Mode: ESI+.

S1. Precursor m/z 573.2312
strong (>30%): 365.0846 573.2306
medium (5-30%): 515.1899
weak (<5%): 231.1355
Peaks explained: 365.0846 C15H18NaO9+, 231.1355 C13H20NaO2+. Likely formula C28H38O11 ([M+Na]+, ion C28H38NaO11+). Estimated probability 0.97. It comes off at 175 s.
Candidates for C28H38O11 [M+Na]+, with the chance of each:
- CC(C=CC1(O)C(C)CC(=O)CC1(C)C)OC1OC(COC(=O)C=Cc2ccc(O)c(O)c2)C(O)C(O)C1O: 0.19
- something else: 0.81

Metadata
Organism: Cucumis melo (melon)
MS platform: Q Exactive
Study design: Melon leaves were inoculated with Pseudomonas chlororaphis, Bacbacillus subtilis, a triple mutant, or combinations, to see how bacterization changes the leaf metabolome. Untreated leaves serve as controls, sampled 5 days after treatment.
Sample: material: leaves; time: 5 days; treatment: Bacillus subtilis triple mutant alone
Dataset: bacterized leaves
